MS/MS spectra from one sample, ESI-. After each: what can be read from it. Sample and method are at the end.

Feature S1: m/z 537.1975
165.0556 100 C9H9O3-
89.0245 98 C3H5O3-
59.0138 96 C2H3O2-
150.0323 92 C8H6O3-•
195.0663 75 C10H11O4-
71.0138 62 C3H3O2-
162.0323 49 C9H6O3-•
177.0557 47 C10H9O3-
119.0350 37 C4H7O4-
101.0245 36 C4H5O3-
-> Ion formula C26H33O12-; adduct and structure open. Energy setting: 27.5.

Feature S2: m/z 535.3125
535.3129 100 precursor
59.0138 60 C2H3O2-
61.9883 23
71.0138 15 C3H3O2-
101.0244 14 C4H5O3-
85.0296 10 C4H5O2-
113.0247 7 C5H5O3-
73.0296 6 C3H5O2-
89.0243 5 C3H5O3-
457.2815 5 C24H41O8- (loss of C2H6O3)
-> Ion formula C26H47O11-; adduct and structure open. Energy setting: 27.5.

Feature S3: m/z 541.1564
161.0607 100 C10H9O2-
133.0660 50 C9H9O-
59.0138 39 C2H3O2-
61.9883 34
117.0712 30 C9H9-
187.0400 23 C11H7O3-
91.0553 18 C7H7-
205.0511 17 C11H9O4-
163.0400 16 C9H7O3-
115.0552 10 C9H7-
-> Ion formula C24H29O14-; adduct and structure open. Energy setting: 27.5.

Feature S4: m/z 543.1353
337.0775 100 C12H17O11-
223.0610 15 C11H11O5-
277.0562 13
174.0168 11 C6H6O6-•
113.9959 10 C4H2O4-•
163.0400 10 C9H7O3-
91.0554 9 C7H7-
161.0609 7 C10H9O2-
115.0039 5 C4H3O4-
338.0810 5
-> Likely formula C23H28O15 ([M-H]-, ion C23H27O15-). Energy setting: 27.5.

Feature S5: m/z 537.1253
537.1247 100 precursor
168.0065 64 C7H4O5-•
125.0246 45 C6H5O3-
149.9958 40
61.9883 26
124.0167 23 C6H4O3-•
59.0138 18 C2H3O2-
331.0669 16 C13H15O10-
163.0612 12 C6H11O5-
101.0244 10 C4H5O3-
-> Ion formula C24H25O14-; adduct and structure open. Energy setting: 27.5.

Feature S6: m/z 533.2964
533.2985 100 precursor
59.0138 58 C2H3O2-
177.0557 38 C10H9O3-
71.0138 36 C3H3O2-
162.0322 32 C9H6O3-•
101.0244 22 C4H5O3-
491.2499 16 C23H39O11- (loss of C3H6)
85.0295 16 C4H5O2-
113.0244 14 C5H5O3-
89.0245 13 C3H5O3-
-> Ion formula C26H45O11-; adduct and structure open. Energy setting: 27.5.

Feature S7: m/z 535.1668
325.0927 100 C15H17O8-
295.0824 98 C14H15O7-
209.0455 72 C10H9O5-
251.0561 66 C12H11O6-
167.0350 48 C8H7O4-
281.0666 45 C13H13O7-
355.1035 33 C16H19O9- (loss of C6H12O6)
415.1244 31 C18H23O11- (loss of C4H8O4)
239.0562 30 C11H11O6-
123.0453 24 C7H7O2-
-> Ion formula C22H31O15-; adduct and structure open. Likely class: Organooxygen compounds. Energy setting: 27.5.

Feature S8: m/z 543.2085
193.0869 100 C11H13O3-
163.0401 70 C9H7O3-
178.0635 69 C10H10O3-•
59.0138 29 C2H3O2-
501.1976 17 C23H33O12- (loss of C2H2O)
135.0452 9 C8H7O2-
101.0244 8 C4H5O3-
71.0138 7 C3H3O2-
113.0245 5 C5H5O3-
85.0295 4 C4H5O2-
-> Likely formula C25H36O13 ([M-H]-, ion C25H35O13-). Energy setting: 27.5.

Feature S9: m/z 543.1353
175.0247 100 C6H7O6-
337.0775 31 C12H17O11-
115.0038 30 C4H3O4-
59.0138 29 C2H3O2-
187.0400 26 C11H7O3-
71.0138 24 C3H3O2-
89.0244 22 C3H5O3-
163.0401 17 C9H7O3-
161.0606 16 C10H9O2-
87.0087 16 C3H3O3-
-> Ion formula probably C23H27O15-. Energy setting: 27.5.

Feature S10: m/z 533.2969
533.2981 100 precursor
59.0138 26 C2H3O2-
71.0138 22 C3H3O2-
101.0246 13 C4H5O3-
85.0296 12 C4H5O2-
89.0245 9 C3H5O3-
113.0246 9 C5H5O3-
61.9883 8
73.0293 6 C3H5O2-
83.0140 5 C4H3O2-
-> Ion formula C26H45O11-; adduct and structure open. Energy setting: 27.5.

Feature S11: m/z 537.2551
59.0138 100 C2H3O2-
435.2237 49 C20H35O10- (loss of C4H6O3)
61.9883 42
71.0138 39 C3H3O2-
477.2343 38 C22H37O11- (loss of C2H4O2)
101.0244 29 C4H5O3-
289.1656 17 C14H25O6-
85.0294 17 C4H5O2-
113.0246 15 C5H5O3-
73.0295 13 C3H5O2-
-> Ion formula C24H41O13-; adduct and structure open. Energy setting: 27.5.

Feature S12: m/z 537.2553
59.0138 100 C2H3O2-
163.0613 59 C6H11O5-
101.0244 48 C4H5O3-
71.0139 42 C3H3O2-
89.0244 39 C3H5O3-
205.0715 35 C8H13O6-
477.2339 34 C22H37O11- (loss of C2H4O2)
247.0823 33 C10H15O7-
119.0352 30 C4H7O4-
61.9883 22
-> Ion formula C24H41O13-; adduct and structure open. Energy setting: 27.5.

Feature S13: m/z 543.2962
59.0138 100 C2H3O2-
96.9599 4
-> Ion formula C31H43O8-; adduct and structure open. Energy setting: 27.5.
Candidates for C31H44O8 [M-H]-, with the chance of each: Meproscillarin, COC1C(C)OC(OC2C=C3CCC4C(CCC5(C)C(c6ccc(=O)oc6)CCC45O)C3(C)CC2)C(O)C1O 17%; not listed 83%

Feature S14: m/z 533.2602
59.0138 100 C2H3O2-
61.9883 52
491.2498 51 C23H39O11- (loss of C2H2O)
345.1915 35
71.0138 34 C3H3O2-
101.0245 27 C4H5O3-
85.0295 19 C4H5O2-
113.0245 16 C5H5O3-
89.0244 14 C3H5O3-
161.0455 12 C6H9O5-
-> Ion formula C25H41O12-; adduct and structure open. Energy setting: 27.5.

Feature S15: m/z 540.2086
164.0716 100 C9H10NO2-
165.0557 42 C9H9O3-
147.0453 37 C9H7O2-
195.0663 19 C10H11O4-
150.0322 15 C8H6O3-•
327.1084 13 C15H19O8-
72.0091 13 C2H2NO2-
149.0245 10 C8H5O3-
164.0483 7
161.0453 3
-> Ion C25H34NO12-; neutral C25H35NO12, RDBE 9; structure open. Energy setting: 27.5.

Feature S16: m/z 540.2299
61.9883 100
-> Formula only (level 4): ion C22H38NO14-; adduct uncertain. Energy setting: 27.5.

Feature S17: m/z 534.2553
61.9883 100
112.9881 13 C4HO4-
154.9988 9
279.2335 5 C18H31O2-
-> Formula only (level 4): ion C24H40NO12-; adduct uncertain. Energy setting: 27.5.

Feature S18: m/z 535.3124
535.3124 100 precursor
59.0138 53 C2H3O2-
71.0138 15 C3H3O2-
101.0244 10 C4H5O3-
61.9883 9
113.0246 7 C5H5O3-
73.0294 6 C3H5O2-
89.0244 6 C3H5O3-
85.0296 5 C4H5O2-
457.2793 3
-> Ion formula C26H47O11-; adduct and structure open. Energy setting: 27.5.

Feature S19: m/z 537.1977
327.1237 100 C19H19O5-
165.0557 96 C9H9O3-
150.0322 94 C8H6O3-•
59.0138 68 C2H3O2-
89.0245 62 C3H5O3-
149.0244 56 C8H5O3-
71.0138 54 C3H3O2-
195.0662 51 C10H11O4-
101.0244 35 C4H5O3-
537.1984 24 precursor
-> Ion formula C26H33O12-; adduct and structure open. Energy setting: 27.5.

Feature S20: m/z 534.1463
61.9883 100
188.0718 7 C11H10NO2-
59.0138 3
-> Precursor ion composition C21H28NO15-; no structure assigned. Energy setting: 27.5.

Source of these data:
Species named by the depositors: Arundina graminifolia
Acquired on: Q Exactive
Dataset: Reference metabolome of Arundina graminifolia, several tissues, redundant spectra removed
